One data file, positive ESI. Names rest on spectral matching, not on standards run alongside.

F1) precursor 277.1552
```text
277.155=45 "C15H21N2O3+ precursor",
250.164=3,
249.160=27 "C14H21N2O2+ (CO lost)",
232.133=9 "C14H18NO2+ (CH3NO lost)",
204.138=8,
171.113=20 "C8H15N2O2+ (C7H6O lost)",
137.079=5,
136.076=100 "C8H10NO+ (C7H11NO2 lost)",
107.049=16 "C7H7O+ (C8H14N2O2 lost)"
```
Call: C15H20N2O3, [M+H]+: Cyclo(Tyr-Leu) or an isomer (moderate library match). CC(C)CC1NC(=O)C(Cc2ccc(O)cc2)NC1=O. (Organic acids and derivatives > Carboxylic acids and derivatives). RT = 131 s

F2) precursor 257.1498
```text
257.149=3 "C12H21N2O4+ precursor",
239.139=4 "C12H19N2O3+ (H2O lost)",
226.127=7,
225.124=100 "C11H17N2O3+ (CH4O lost)",
212.092=2,
207.113=6 "C11H15N2O2+ (CH6O2 lost)",
140.071=14 "C7H10NO2+ (C5H11NO2 lost)",
129.102=9 "C6H13N2O+ (C6H8O3 lost)",
129.055=25 "C6H9O3+ (C6H12N2O lost)",
116.071=12 "C5H10NO2+ (C7H11NO2 lost)",
112.076=12 "C6H10NO+ (C6H11NO3 lost)",
101.060=3
```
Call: Likely formula C12H20N2O4 ([M+H]+, ion C12H21N2O4+). Estimated probability 0.90. RT = 134 s

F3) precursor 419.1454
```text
376.160=8,
375.155=51 "C19H23N2O6+ (CO2 lost)",
373.140=4 "C19H21N2O6+ (CH2O2 lost)",
329.150=8 "C18H21N2O4+ (C2H2O4 lost)",
309.145=4,
278.103=2,
277.119=8 "C14H17N2O4+ (C6H6O4 lost)",
231.113=4 "C13H15N2O2+ (C7H8O6 lost)",
211.080=7,
210.076=99 "C10H12NO4+",
194.081=2,
182.081=3,
167.090=6,
166.086=100 "C9H12NO2+",
138.091=2,
136.076=5 "C8H10NO+",
129.102=2
```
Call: Tentative composition C20H23N2O8+. Estimated probability 0.55. RT = 139 s

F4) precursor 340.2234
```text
340.223=28 "C17H30N3O4+ precursor",
244.174=2,
243.171=24 "C12H23N2O3+ (C5H7NO lost)",
223.144=3,
210.132=8,
209.129=100 "C11H17N2O2+ (C6H13NO2 lost)",
209.092=11 "C10H13N2O3+ (C7H17NO lost)",
195.149=3,
182.137=6,
181.134=74 "C10H17N2O+ (C7H13NO3 lost)",
181.097=12 "C9H13N2O2+ (C8H17NO2 lost)",
167.154=3,
154.142=5,
153.139=87 "C9H17N2+ (C8H13NO4 lost)",
132.102=10 "C6H14NO2+"
```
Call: Likely formula C17H29N3O4 ([M+H]+, ion C17H30N3O4+). Estimated probability 0.98. RT = 143 s

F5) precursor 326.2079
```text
326.208=15 "C16H28N3O4+ precursor",
308.161=9,
248.140=6 "C13H18N3O2+ (C3H10O2 lost)",
230.159=3,
229.155=32 "C11H21N2O3+ (C5H7NO lost)",
213.123=2,
212.148=2,
211.144=39 "C11H19N2O2+ (C5H9NO2 lost)",
210.076=4,
184.153=6,
183.149=100 "C10H19N2O+ (C6H9NO3 lost)",
170.093=8 "C7H12N3O2+ (C9H16O2 lost)",
129.102=2,
116.071=18 "C5H10NO2+",
110.071=4 "C5H8N3+"
```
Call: Likely formula C16H27N3O4 ([M+H]+, ion C16H28N3O4+). Estimated probability 0.97. RT = 143 s.
Possible structures for C16H27N3O4 [M+H]+ (probability): Pro-Ile-Pro, CCC(C)C(NC(=O)C1CCCN1)C(=O)N1CCCC1C(=O)O, p=0.47; Pro-Leu-Pro, CC(C)CC(NC(=O)C1CCCN1)C(=O)N1CCCC1C(=O)O, p=0.14; not listed, p=0.39

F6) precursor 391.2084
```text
391.209=3 "C17H31N2O8+ precursor",
373.198=4,
356.190=10,
355.187=71 "C17H27N2O6+ (2 H2O lost)",
337.176=2,
307.166=3,
272.169=10,
271.166=100 "C13H23N2O4+ (C4H8O4 lost)",
253.155=4,
232.118=5 "C10H18NO5+ (C7H13NO3 lost)",
230.159=4,
229.155=39 "C11H21N2O3+ (C6H10O5 lost)",
225.160=5 "C12H21N2O2+ (C5H10O6 lost)",
224.092=2,
214.108=3,
196.097=3,
149.024=3,
120.081=3,
113.079=2,
112.076=56 "C6H10NO+"
```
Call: Likely formula C17H30N2O8 ([M+H]+, ion C17H31N2O8+). Estimated probability 0.93. RT = 147 s

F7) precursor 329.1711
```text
312.164=8,
311.160=71 "C15H23N2O5+ (H2O lost)",
283.165=2,
229.155=8 "C11H21N2O3+ (C4H4O3 lost)",
215.139=6 "C10H19N2O3+ (C5H6O3 lost)",
213.095=7,
212.092=100 "C10H14NO4+ (C5H11NO2 lost)",
197.129=5 "C10H17N2O2+ (C5H8O4 lost)",
185.100=6,
184.097=84 "C9H14NO3+ (C6H11NO3 lost)",
169.134=11 "C9H17N2O+ (C6H8O5 lost)",
166.086=5 "C9H12NO2+ (C6H13NO4 lost)",
138.092=4 "C8H12NO+ (C7H13NO5 lost)",
136.076=2,
120.081=4,
116.071=2,
115.039=6 "C5H7O3+"
```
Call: Likely formula C15H24N2O6 ([M+H]+, ion C15H25N2O6+). Likely class: Carboxylic acids and derivatives. Estimated probability 1.00. RT = 148 s.
Possible structures for C15H24N2O6 [M+H]+ (probability): CC(C)C(NC(=O)C1CCCN1C(=O)CCCC(=O)O)C(=O)O (in silico), p=0.21; not listed, p=0.79

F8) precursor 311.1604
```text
311.160=100 "C15H23N2O5+ precursor",
289.134=5,
285.145=6 "C13H21N2O5+ (C2H2 lost)",
283.093=5,
266.103=13 "C13H16NO5+ (C2H7N lost)",
265.155=6 "C14H21N2O3+ (CH2O2 lost)",
212.092=29 "C10H14NO4+ (C5H9NO lost)",
208.134=7 "C12H18NO2+ (C3H5NO3 lost)",
197.128=4 "C10H17N2O2+ (C5H6O3 lost)",
195.113=4 "C10H15N2O2+ (C5H8O3 lost)",
194.081=5 "C10H12NO3+ (C5H11NO2 lost)",
184.097=15 "C9H14NO3+ (C6H9NO2 lost)",
181.076=7 "C12H9N2+ (C3H14O5 lost)",
169.134=5 "C9H17N2O+ (C6H6O4 lost)",
168.066=3 "C8H10NO3+ (C7H13NO2 lost)",
167.089=5,
167.082=7 "C8H11N2O2+ (C7H12O3 lost)",
166.086=26 "C9H12NO2+ (C6H11NO3 lost)",
138.091=21 "C8H12NO+ (C7H11NO4 lost)",
137.046=5,
120.081=9,
116.071=4 "C5H10NO2+ (C10H13NO3 lost)"
```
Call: The ion is C15H23N2O5+. Estimated probability 0.92. RT = 148 s

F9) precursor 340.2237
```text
340.223=25 "C17H30N3O4+ precursor",
299.101=7,
260.092=7,
243.171=26 "C12H23N2O3+ (C5H7NO lost)",
224.148=11,
223.144=7 "C12H19N2O2+ (C5H11NO2 lost)",
210.132=9,
209.129=100 "C11H17N2O2+ (C6H13NO2 lost)",
209.092=17 "C10H13N2O3+ (C7H17NO lost)",
196.153=9,
195.149=8 "C11H19N2O+ (C6H11NO3 lost)",
182.137=6,
181.134=81 "C10H17N2O+ (C7H13NO3 lost)",
181.097=20 "C9H13N2O2+ (C8H17NO2 lost)",
168.158=11,
167.154=13 "C10H19N2+ (C7H11NO4 lost)",
166.097=5 "C8H12N3O+ (C9H18O3 lost)",
166.087=7 "C9H12NO2+ (C8H18N2O2 lost)",
154.142=5,
153.139=94 "C9H17N2+ (C8H13NO4 lost)",
132.102=16 "C6H14NO2+",
120.081=5
```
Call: Likely formula C17H29N3O4 ([M+H]+, ion C17H30N3O4+). Estimated probability 0.96. RT = 149 s

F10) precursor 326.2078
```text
326.208=6 "C16H28N3O4+ precursor",
308.161=3,
229.155=13 "C11H21N2O3+ (C5H7NO lost)",
212.148=3,
211.144=44 "C11H19N2O2+ (C5H9NO2 lost)",
195.077=3,
184.153=7,
183.149=100 "C10H19N2O+ (C6H9NO3 lost)",
170.093=2,
116.071=21 "C5H10NO2+"
```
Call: Likely formula C16H27N3O4 ([M+H]+, ion C16H28N3O4+). Estimated probability 0.98. RT = 149 s.
Possible structures for C16H27N3O4 [M+H]+ (probability): Pro-Ile-Pro, CCC(C)C(NC(=O)C1CCCN1)C(=O)N1CCCC1C(=O)O, p=0.47; Pro-Leu-Pro, CC(C)CC(NC(=O)C1CCCN1)C(=O)N1CCCC1C(=O)O, p=0.14; not listed, p=0.39

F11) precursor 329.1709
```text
312.164=8,
311.160=65 "C15H23N2O5+ (H2O lost)",
283.101=3,
215.139=5 "C10H19N2O3+ (C5H6O3 lost)",
213.095=8,
212.092=100 "C10H14NO4+ (C5H11NO2 lost)",
185.100=7,
184.097=96 "C9H14NO3+ (C6H11NO3 lost)",
182.081=5 "C9H12NO3+ (C6H13NO3 lost)",
169.134=3,
166.087=4 "C9H12NO2+ (C6H13NO4 lost)",
138.091=4 "C8H12NO+ (C7H13NO5 lost)",
136.076=4 "C8H10NO+ (C7H15NO5 lost)",
121.084=2,
120.081=40,
115.039=6 "C5H7O3+"
```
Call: Likely formula C15H24N2O6 ([M+H]+, ion C15H25N2O6+). Estimated probability 0.99. RT = 153 s.
Possible structures for C15H24N2O6 [M+H]+ (probability): CC(C)C(NC(=O)C1CCCN1C(=O)CCCC(=O)O)C(=O)O (in silico), p=0.21; not listed, p=0.79

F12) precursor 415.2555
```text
415.255=22 "C19H35N4O6+ precursor",
303.175=10,
302.171=100 "C13H24N3O5+ (C6H11NO lost)",
301.116=12,
296.167=4,
295.163=38,
284.161=4 "C13H22N3O4+ (C6H13NO2 lost)",
277.153=2,
227.139=14 "C11H19N2O3+ (C8H16N2O3 lost)",
199.144=13 "C10H19N2O2+",
196.095=3,
189.123=6 "C8H17N2O3+",
189.087=2,
185.165=3,
171.077=16 "C7H11N2O3+",
143.118=3,
143.082=3,
142.050=2,
132.102=2,
129.102=2,
112.112=2
```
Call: Likely formula C19H34N4O6 ([M+H]+, ion C19H35N4O6+). Likely class: Carboxylic acids and derivatives. Estimated probability 0.93. RT = 155 s

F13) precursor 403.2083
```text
386.201=4,
385.223=3,
385.198=28 "C18H29N2O7+ (H2O lost)",
312.164=10,
311.160=100 "C15H23N2O5+ (C3H8O3 lost)",
287.132=3,
286.129=25 "C13H20NO6+ (C5H11NO2 lost)",
272.197=6,
268.118=6 "C13H18NO5+ (C5H13NO3 lost)",
265.155=3,
258.134=3,
240.123=8 "C12H18NO4+ (C6H13NO4 lost)",
227.139=3,
215.139=7 "C10H19N2O3+ (C8H12O5 lost)",
212.092=10 "C10H14NO4+ (C8H17NO4 lost)",
189.076=52 "C8H13O5+",
184.097=4 "C9H14NO3+",
171.065=7 "C8H11O4+",
166.087=5 "C9H12NO2+",
138.091=4,
116.071=3,
115.039=4 "C5H7O3+"
```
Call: Likely formula C18H30N2O8 ([M+H]+, ion C18H31N2O8+). Likely class: Carboxylic acids and derivatives. Estimated probability 0.97. RT = 155 s

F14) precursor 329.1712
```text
312.163=3,
311.160=28 "C15H23N2O5+ (H2O lost)",
230.159=19,
229.155=100 "C11H21N2O3+ (C4H4O3 lost)",
215.139=5 "C10H19N2O3+ (C5H6O3 lost)",
212.092=28 "C10H14NO4+ (C5H11NO2 lost)",
199.080=4,
198.076=62 "C9H12NO4+ (C6H13NO2 lost)",
197.129=9 "C10H17N2O2+ (C5H8O4 lost)",
184.097=23 "C9H14NO3+ (C6H11NO3 lost)",
183.149=6 "C10H19N2O+ (C5H6O5 lost)",
171.085=4,
170.081=63 "C8H12NO3+ (C7H13NO3 lost)",
169.134=12 "C9H17N2O+ (C6H8O5 lost)",
158.097=4 "C11H12N+ (C4H13NO6 lost)",
136.076=2,
120.081=13
```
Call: Likely formula C15H24N2O6 ([M+H]+, ion C15H25N2O6+). Likely class: Carboxylic acids and derivatives. Estimated probability 0.95. RT = 159 s

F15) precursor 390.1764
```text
372.166=39 "C17H26NO8+ (H2O lost)",
354.155=20 "C17H24NO7+ (2 H2O lost)",
328.176=21 "C16H26NO6+ (CH2O3 lost)",
326.160=37 "C16H24NO6+ (CH2O2 + H2O lost)",
308.150=17 "C16H22NO5+ (CH6O4 lost)",
298.129=16 "C14H20NO6+ (C3H8O3 lost)",
280.155=17 "C15H22NO4+ (C2H6O5 lost)",
280.118=17 "C14H18NO5+ (C3H10O4 lost)",
270.134=13 "C13H20NO5+ (C4H8O4 lost)",
259.082=15 "C11H15O7+ (C6H13NO2 lost)",
254.139=12 "C13H20NO4+ (C4H8O5 lost)",
253.127=12,
252.123=100 "C13H18NO4+ (C4H10O5 lost)",
234.113=36,
213.076=13 "C10H13O5+ (C7H15NO4 lost)",
208.133=76 "C12H18NO2+ (C5H10O7 lost)",
206.118=21 "C12H16NO2+ (C5H12O7 lost)",
188.128=12 "C9H18NO3+",
167.034=21 "C8H7O4+",
140.071=14 "C7H10NO2+",
139.039=29 "C7H7O3+",
132.102=23 "C6H14NO2+"
```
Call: The ion is C17H28NO9+. Likely class: Carboxylic acids and derivatives. Estimated probability 0.99. RT = 159 s

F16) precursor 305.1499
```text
305.150=90 "C16H21N2O4+ precursor",
265.155=2,
263.139=4,
260.116=2,
259.144=4,
259.111=25,
213.106=7,
188.071=6 "C11H10NO2+ (C5H11NO2 lost)",
172.079=2,
166.087=4 "C9H12NO2+ (C7H9NO2 lost)",
162.092=2,
146.027=4,
132.102=5 "C6H14NO2+ (C10H7NO2 lost)",
113.079=3,
112.076=100 "C6H10NO+ (C10H11NO3 lost)"
```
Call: Likely formula C16H20N2O4 ([M+H]+, ion C16H21N2O4+). Likely class: Carboxylic acids and derivatives. Estimated probability 0.96. RT = 160 s.
Possible structures for C16H20N2O4 [M+H]+ (probability): CC(=O)N1CCCC1C(=O)NC(Cc1ccccc1)C(=O)O, p=0.47; not listed, p=0.53

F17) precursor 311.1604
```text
311.161=100 "C15H23N2O5+ precursor",
267.226=2,
266.223=5,
266.103=5 "C13H16NO5+ (C2H7N lost)",
265.155=13 "C14H21N2O3+ (CH2O2 lost)",
248.092=2,
241.155=5 "C12H21N2O3+ (C3H2O2 lost)",
220.097=2,
213.123=2,
212.092=10 "C10H14NO4+ (C5H9NO lost)",
198.076=5 "C9H12NO4+ (C6H11NO lost)",
194.081=4 "C10H12NO3+ (C5H11NO2 lost)",
184.097=6 "C9H14NO3+ (C6H9NO2 lost)",
170.082=2,
169.134=2 "C9H17N2O+ (C6H6O4 lost)",
167.118=3 "C9H15N2O+ (C6H8O4 lost)",
167.090=3,
166.087=58 "C9H12NO2+ (C6H11NO3 lost)",
151.123=3 "C9H15N2+ (C6H8O5 lost)",
138.091=7 "C8H12NO+ (C7H11NO4 lost)",
120.081=5,
110.097=4 "C7H12N+"
```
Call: The ion is C15H23N2O5+. Estimated probability 1.00. RT = 160 s

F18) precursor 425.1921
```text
425.192=4 "C20H29N2O8+ precursor",
407.182=3,
390.174=13,
389.171=75 "C20H25N2O6+ (2 H2O lost)",
371.161=4,
341.150=4 "C19H21N2O4+ (CH8O4 lost)",
306.153=13,
305.150=100 "C16H21N2O4+ (C4H8O4 lost)",
292.118=2,
287.139=5 "C16H19N2O3+ (C4H10O5 lost)",
264.143=5,
263.139=41 "C14H19N2O3+ (C6H10O5 lost)",
259.144=7 "C15H19N2O2+ (C5H10O6 lost)",
244.097=3,
232.118=6 "C10H18NO5+ (C10H11NO3 lost)",
232.101=2,
224.092=3,
214.107=5 "C10H16NO4+",
196.097=5 "C10H14NO3+",
113.079=4,
112.076=91 "C6H10NO+"
```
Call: Likely formula C20H28N2O8 ([M+H]+, ion C20H29N2O8+). Likely class: Carboxylic acids and derivatives. Estimated probability 1.00. RT = 163 s

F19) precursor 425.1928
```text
425.193=8 "C20H29N2O8+ precursor",
390.175=11,
389.171=77 "C20H25N2O6+ (2 H2O lost)",
341.150=5 "C19H21N2O4+ (CH8O4 lost)",
306.153=13,
305.150=100 "C16H21N2O4+ (C4H8O4 lost)",
287.139=9 "C16H19N2O3+ (C4H10O5 lost)",
283.144=6 "C17H19N2O2+ (C3H10O6 lost)",
263.139=47 "C14H19N2O3+ (C6H10O5 lost)",
259.145=7 "C15H19N2O2+ (C5H10O6 lost)",
232.118=6 "C10H18NO5+ (C10H11NO3 lost)",
232.101=5,
224.092=5 "C11H14NO4+",
214.108=6 "C10H16NO4+",
213.124=7 "C10H17N2O3+",
212.092=10 "C10H14NO4+",
196.097=4 "C10H14NO3+",
166.086=5 "C9H12NO2+",
136.076=9 "C8H10NO+",
120.081=14,
116.071=10 "C5H10NO2+",
112.076=91 "C6H10NO+"
```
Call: Likely formula C20H28N2O8 ([M+H]+, ion C20H29N2O8+). Likely class: Carboxylic acids and derivatives. Estimated probability 0.99. RT = 169 s

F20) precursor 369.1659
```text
369.168=6 "C17H25N2O7+ precursor",
329.081=11,
326.179=10,
325.176=73 "C16H25N2O5+ (CO2 lost)",
323.160=8 "C16H23N2O5+ (CH2O2 lost)",
319.097=5,
301.086=17,
279.171=7 "C15H23N2O3+ (C2H2O4 lost)",
253.128=8,
252.123=100 "C13H18NO4+ (C4H7NO3 lost)",
225.160=4 "C12H21N2O2+ (C5H4O5 lost)",
211.144=9 "C11H19N2O2+ (C6H6O5 lost)",
209.137=7,
208.133=86 "C12H18NO2+ (C5H7NO5 lost)",
202.050=5 "C11H8NO3+ (C6H17NO4 lost)",
187.108=7 "C8H15N2O3+ (C9H10O4 lost)",
185.092=5 "C8H13N2O3+ (C9H12O4 lost)",
139.075=6 "C8H11O2+",
136.076=7 "C8H10NO+",
120.081=5,
116.071=4 "C5H10NO2+",
112.076=20 "C6H10NO+"
```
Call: Likely formula C17H24N2O7 ([M+H]+, ion C17H25N2O7+). Estimated probability 0.96. RT = 170 s

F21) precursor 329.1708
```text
311.160=18 "C15H23N2O5+ (H2O lost)",
285.181=18 "C14H25N2O4+ (CO2 lost)",
284.092=8,
229.155=15 "C11H21N2O3+ (C4H4O3 lost)",
222.149=6 "C13H20NO2+ (C2H5NO4 lost)",
221.165=5 "C13H21N2O+ (C2H4O5 lost)",
215.139=10 "C10H19N2O3+ (C5H6O3 lost)",
198.076=87 "C9H12NO4+ (C6H13NO2 lost)",
197.128=10 "C10H17N2O2+ (C5H8O4 lost)",
195.149=7 "C11H19N2O+ (C4H6O5 lost)",
182.045=6 "C8H8NO4+ (C7H17NO2 lost)",
171.085=6,
170.081=87 "C8H12NO3+ (C7H13NO3 lost)",
169.134=13 "C9H17N2O+ (C6H8O5 lost)",
166.086=9 "C9H12NO2+ (C6H13NO4 lost)",
137.079=5,
136.076=100 "C8H10NO+ (C7H15NO5 lost)",
131.049=5 "C9H7O+ (C6H18N2O5 lost)",
130.086=10 "C6H12NO2+ (C9H13NO4 lost)",
128.071=14 "C6H10NO2+",
120.081=15,
116.071=14 "C5H10NO2+"
```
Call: Likely formula C15H24N2O6 ([M+H]+, ion C15H25N2O6+). Likely class: Carboxylic acids and derivatives. Estimated probability 1.00. RT = 171 s

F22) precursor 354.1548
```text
337.148=7,
336.144=48 "C17H22NO6+ (H2O lost)",
318.134=5 "C17H20NO5+ (2 H2O lost)",
290.139=2,
262.107=2,
244.097=11 "C14H14NO3+ (C3H10O4 lost)",
234.113=12 "C13H16NO3+ (C4H8O4 lost)",
222.113=12 "C12H16NO3+ (C5H8O4 lost)",
217.106=3,
216.102=37 "C13H14NO2+ (C4H10O5 lost)",
205.086=2,
189.076=10 "C8H13O5+ (C9H11NO2 lost)",
166.086=3,
121.084=6,
120.081=100,
115.039=6 "C5H7O3+",
103.054=3,
103.039=10 "C4H7O3+"
```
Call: Likely formula C17H23NO7 ([M+H]+, ion C17H24NO7+). Likely class: Carboxylic acids and derivatives. Estimated probability 1.00. RT = 172 s

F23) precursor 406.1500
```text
406.150=14 "C20H24NO8+ precursor",
372.166=10,
371.219=5,
361.141=2,
323.197=10,
314.103=3,
304.118=3,
286.108=16 "C16H16NO4+ (C4H8O4 lost)",
268.097=11 "C16H14NO3+ (C4H10O5 lost)",
242.118=4 "C15H16NO2+ (C5H8O6 lost)",
240.102=6 "C15H14NO2+ (C5H10O6 lost)",
222.113=12 "C12H16NO3+ (C8H8O5 lost)",
214.071=2,
167.034=3,
166.086=8 "C9H12NO2+",
157.050=3,
139.039=5 "C7H7O3+",
132.102=2,
121.084=5,
120.081=100,
103.054=4,
103.039=5 "C4H7O3+"
```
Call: The ion is C20H24NO8+. Estimated probability 0.91. RT = 174 s

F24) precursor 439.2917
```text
439.291=7 "C22H39N4O5+ precursor",
327.211=12,
326.208=100 "C16H28N3O4+ (C6H11NO lost)",
326.122=12,
311.160=4,
230.159=3,
229.155=44 "C11H21N2O3+",
213.124=3,
212.148=5,
211.144=56 "C11H19N2O2+",
184.153=4,
183.149=54 "C10H19N2O+",
126.055=6 "C6H8NO2+"
```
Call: Likely formula C22H38N4O5 ([M+H]+, ion C22H39N4O5+). Likely class: Polypeptides. Estimated probability 1.00. RT = 175 s.
Possible structures for C22H38N4O5 [M+H]+ (probability): CC(C)CC(N)C(=O)N1CCCC1C(=O)N1CCCC1C(=O)NC(CC(C)C)C(=O)O, p=0.09; CCC(C)C(N)C(=O)N1CCCC1C(=O)N1CCCC1C(=O)NC(CC(C)C)C(=O)O (in silico), p=0.07; CCC(C)C(NC(=O)C1CCCN1C(=O)C1CCCN1C(=O)C(N)CC(C)C)C(=O)O (in silico), p=0.04; CCC(C)C(N)C(=O)N1CCCC1C(=O)N1CCCC1C(=O)NC(C(=O)O)C(C)CC (in silico), p=0.04; not listed, p=0.76

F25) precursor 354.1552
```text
337.148=5,
336.144=44 "C17H22NO6+ (H2O lost)",
318.134=4 "C17H20NO5+ (2 H2O lost)",
290.139=2,
262.108=4,
244.097=14 "C14H14NO3+ (C3H10O4 lost)",
240.123=2,
234.113=12 "C13H16NO3+ (C4H8O4 lost)",
222.113=10 "C12H16NO3+ (C5H8O4 lost)",
217.106=3,
216.102=40 "C13H14NO2+ (C4H10O5 lost)",
189.076=10 "C8H13O5+ (C9H11NO2 lost)",
166.086=4,
121.084=5,
120.081=100,
115.039=7 "C5H7O3+",
103.054=2,
103.039=9 "C4H7O3+"
```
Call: Likely formula C17H23NO7 ([M+H]+, ion C17H24NO7+). Likely class: Carboxylic acids and derivatives. Estimated probability 1.00. RT = 177 s

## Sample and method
Organism: Variovorax sp. YR266
Mass spectrometer: Q Exactive
Preparation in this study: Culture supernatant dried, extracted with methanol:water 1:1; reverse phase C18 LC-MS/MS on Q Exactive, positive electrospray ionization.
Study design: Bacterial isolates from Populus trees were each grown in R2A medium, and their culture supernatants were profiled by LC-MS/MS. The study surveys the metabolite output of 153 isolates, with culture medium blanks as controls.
Run details: strain: Variovorax sp. YR266; extract: methanol-water (1:1); medium: R2A; material: culture supernatant; method: C18 reverse phase, positive mode, Q Exactive
Project: Populus trees 153 microbial isolates
Repository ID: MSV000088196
